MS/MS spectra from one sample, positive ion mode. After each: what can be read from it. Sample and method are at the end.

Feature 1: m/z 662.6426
(250.2538,3) | (262.2526,34) (C18H32N+) | (264.2681,3) | (280.2635,4) (C18H34NO+) | (290.2826,3) | (626.6219,11) (C43H80NO+ (loss of 2 H2O)) | (644.6312,100) (C43H82NO2+ (loss of H2O)) | (662.6392,84) (C43H84NO3+ precursor)
ID: C43H84NO3+; most likely C43H83NO3 as [M+H]+. No structure assigned. Retention 536 s.

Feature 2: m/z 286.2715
(57.0718,2) | (240.2679,7) (C16H34N+ (loss of CH2O2)) | (251.2002,3) | (258.2798,61) (C16H36NO+ (loss of CO)) | (268.2627,29) (C17H34NO+ (loss of H2O)) | (286.2753,100) (C17H36NO2+ precursor)
ID: C17H36NO2+; most likely C17H35NO2 as [M+H]+. No structure assigned. Retention 124 s.

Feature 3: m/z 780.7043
(481.4205,14) | (495.4379,6) (C31H59O4+) | (507.4404,19) (C32H59O4+) | (509.4536,30) (C32H61O4+) | (521.4569,19) (C33H61O4+) | (523.4694,9) (C33H63O4+) | (535.4696,19) (C34H63O4+) | (537.4850,4) (C34H65O4+) | (549.4866,14) (C35H65O4+) | (577.5109,7) | (597.4843,8) | (721.4784,5) | (745.6208,5) | (780.7083,100) (C48H94NO6+ precursor)
ID: Composition C48H94NO6+; not identified further. Class: Glycerolipids. Retention 596 s.

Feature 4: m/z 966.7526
(337.2737,1) (C21H37O3+) | (621.4865,17) (C41H65O4+) | (645.4869,3) (C43H65O4+) | (647.5029,10) (C43H67O4+) | (669.4841,2) (C45H65O4+) | (671.5081,1) (C45H67O4+) | (695.5057,1) (C47H67O4+) | (949.7302,3) (C63H97O6+ (loss of NH3)) | (966.7532,100) (C63H100NO6+ precursor)
ID: triacylglycerol; TG 60:13; C63H96O6; [M+NH4]+. Only the total of carbons and double bonds is known. Retention 586 s.

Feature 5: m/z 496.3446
(104.1080,32) (C5H14NO+) | (133.0870,7) | (177.1121,6) | (184.0742,100) (C5H15NO4P+) | (283.1649,15) (C12H28O5P+) | (283.1760,44) | (398.1739,18) | (423.1708,6) | (478.3260,39) (C24H49NO6P+ (loss of H2O))
ID: Composition C24H51NO7P+; not identified further. Class: Glycerophospholipids. Retention 185 s.

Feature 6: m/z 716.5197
(184.0737,11) (C5H15NO4P+) | (575.5045,100) (C37H67O4+ (loss of C2H8NO4P))
ID: Composition C39H75NO8P+; not identified further. Retention 390 s.

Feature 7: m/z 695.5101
(512.4432,19) | (525.9070,3) | (580.5637,5) | (636.4317,39) (C34H64NNaO6P+ (loss of C3H9N)) | (695.5101,100) (C37H73N2NaO6P+ precursor)
ID: C37H73N2NaO6P+; most likely C37H73N2O6P as [M+Na]+. No structure assigned. Class: Sphingolipids. Retention 278 s.

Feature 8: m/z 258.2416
(57.0732,3) | (72.0457,2) | (212.2405,6) | (217.0180,6) | (230.2477,63) (C14H32NO+ (loss of CO)) | (240.2328,25) (C15H30NO+ (loss of H2O)) | (241.2150,2) | (258.2435,100) (C15H32NO2+ precursor)
ID: C15H32NO2+; most likely C15H31NO2 as [M+H]+. No structure assigned. Retention 78 s.

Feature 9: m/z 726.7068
(59.0633,11) | (165.0914,5) (C10H13O2+) | (369.3513,12) (C27H45+) | (371.3437,6) | (453.3503,10) | (551.4996,6) | (619.6395,4) (C42H83O2+ (loss of C7H9N)) | (658.6090,16) | (668.6147,20) | (668.6566,5) | (685.4458,7) | (709.6051,8) | (709.6257,11) | (726.7044,100)
ID: [M+NH4]+ of CE 22:0, C49H88O2 (rule-based lipid annotation). The spectrum gives chain length, not branching or attachment site. Retention 527 s.

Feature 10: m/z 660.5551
(203.1797,5) (C15H23+) | (269.2258,11) (C20H29+) | (287.2364,15) (C20H31O+) | (313.2844,3) | (337.2741,13) (C21H37O3+) | (339.2883,100) (C21H39O3+) | (361.2729,18) (C23H37O3+) | (625.5164,80) (C41H69O4+ (loss of H2O + NH3)) | (643.5237,54) | (660.5530,92) (C41H74NO5+ precursor)
ID: Composition C41H74NO5+; not identified further. Class: Glycerolipids. Retention 464 s.

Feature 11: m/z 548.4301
(149.0954,3) | (165.0902,19) (C10H13O2+) | (265.1068,40) (C14H17O5+) | (431.3876,20) (C29H51O2+ (loss of C4H7NO3)) | (513.3939,7) (C33H53O4+ (loss of H2O + NH3)) | (531.4041,100) (C33H55O5+ (loss of NH3)) | (548.4297,25) (C33H58NO5+ precursor)
ID: [M+NH4]+ of C33H54O5: vitamin e succinate, Cc1c(C)c2c(c(C)c1OC(=O)CCC(=O)O)CCC(C)(CCCC(C)CCCC(C)CCCC(C)C)O2, or an isomer much like it. Class: Prenol lipids. Retention 275 s.
Structure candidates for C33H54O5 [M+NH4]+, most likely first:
- vitamin e succinate, Cc1c(C)c2c(c(C)c1OC(=O)CCC(=O)O)CCC(C)(CCCC(C)CCCC(C)CCCC(C)C)O2, p=0.91
- something else, p=0.09

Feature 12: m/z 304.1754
(69.0351,7) (C4H5O+) | (98.9758,4) | (111.1162,4) (C8H15+ (loss of C6H11NO6)) | (113.0600,100) (C6H9O2+ (loss of C8H17NO4)) | (199.1707,4) | (262.9812,4) | (269.2121,5) | (286.1645,5) (C14H24NO5+ (loss of H2O)) | (287.1500,19) (C14H23O6+ (loss of NH3)) | (287.2247,4) | (304.1764,25) (C14H26NO6+ precursor)
ID: Composition C14H26NO6+; not identified further. Class: Carboxylic acids and derivatives. Retention 804 s.

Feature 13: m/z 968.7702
(203.1789,1) | (287.2356,1) | (311.2388,1) | (337.2721,2) (C21H37O3+) | (339.2881,1) (C21H39O3+) | (621.4847,1) (C41H65O4+) | (623.5012,20) (C41H67O4+) | (647.5005,14) (C43H67O4+) | (649.5172,7) (C43H69O4+) | (669.4838,1) (C45H65O4+) | (671.5022,3) (C45H67O4+) | (951.7363,5) | (965.6352,1) | (968.7670,100) (C63H102NO6+ precursor)
ID: Composition C63H102NO6+; not identified further. Retention 596 s.

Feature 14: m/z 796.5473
(146.9823,1) | (184.0717,3) | (377.2624,1) | (465.2441,1) | (524.3120,1) (C26H48NNaO6P+) | (613.4435,1) | (613.4792,12) | (711.5327,3) | (737.4744,15) (C39H71NaO9P+ (loss of C3H9N)) | (738.5460,1) | (738.5907,1) | (780.5209,1) | (794.0163,1) | (796.5458,100) (C42H80NNaO9P+ precursor)
ID: Lipid PC 34:2;O (C42H80NO9P, [M+Na]+); chains and positions are not fixed. Retention 337 s.

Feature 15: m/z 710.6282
(369.3493,14) (C27H45+) | (409.3343,15) (C25H45O4+) | (411.3463,24) (C25H47O4+) | (437.3604,11) (C27H49O4+) | (439.3778,7) (C27H51O4+) | (577.5151,17) (C37H69O4+ (loss of C6H15NO2)) | (605.5443,23) | (669.2271,6) | (675.4193,3) | (675.6023,2) | (675.6275,4) | (692.6283,2) | (692.6749,4) | (710.6320,100) (C43H84NO6+ precursor)
ID: Composition C43H84NO6+; not identified further. Class: Glycerolipids. Retention 559 s.

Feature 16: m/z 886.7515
(277.2129,3) | (573.4877,2) (C37H65O4+) | (575.5012,7) (C37H67O4+) | (587.4655,8) (C37H63O5+) | (589.4827,36) (C37H65O5+) | (591.4985,3) (C37H67O5+) | (599.5048,21) (C39H67O4+) | (601.5109,7) | (613.4747,7) | (615.4987,2) (C39H67O5+) | (804.5577,2) | (828.6898,4) | (869.7228,24) (C55H97O7+ (loss of NH3)) | (886.7438,100) (C55H100NO7+ precursor)
ID: Composition C55H100NO7+; not identified further. Class: Glycerolipids. Retention 552 s.

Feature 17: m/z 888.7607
(543.4401,39) (C35H59O4+) | (567.4407,12) | (569.4553,17) | (573.4927,11) (C37H65O4+) | (575.5001,93) (C37H67O4+) | (577.5184,16) (C37H69O4+) | (589.4822,36) (C37H65O5+) | (591.4919,19) | (601.5167,14) (C39H69O4+) | (603.5374,10) (C39H71O4+) | (615.5018,52) (C39H67O5+) | (621.4819,20) | (647.4981,21) | (871.7400,100) (C55H99O7+ (loss of NH3))
ID: C55H102NO7+; most likely C55H98O7 as [M+NH4]+. No structure assigned. Class: Glycerolipids. Retention 573 s.

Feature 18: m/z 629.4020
(181.0139,2) (C8H5O5+) | (199.0210,6) (C6H8NaO6+) | (219.1766,11) (C15H23O+) | (345.2122,7) | (345.2281,1) | (453.3609,3) (C27H49O5+ (loss of C8H9NaO3)) | (552.3549,1) | (629.4039,100) (C35H58NaO8+ precursor)
ID: C35H58NaO8+; most likely C35H58O8 as [M+Na]+. No structure assigned. Class: Prenol lipids. Another ion of the same compound would help confirm this. Retention 196 s.

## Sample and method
Organism or sample type: Homo sapiens
This injection: time: 3 months; material: serum; method: positive mode; clinical group: no significant arthralgia, stayed on therapy; treatment: aromatase inhibitor therapy
Project: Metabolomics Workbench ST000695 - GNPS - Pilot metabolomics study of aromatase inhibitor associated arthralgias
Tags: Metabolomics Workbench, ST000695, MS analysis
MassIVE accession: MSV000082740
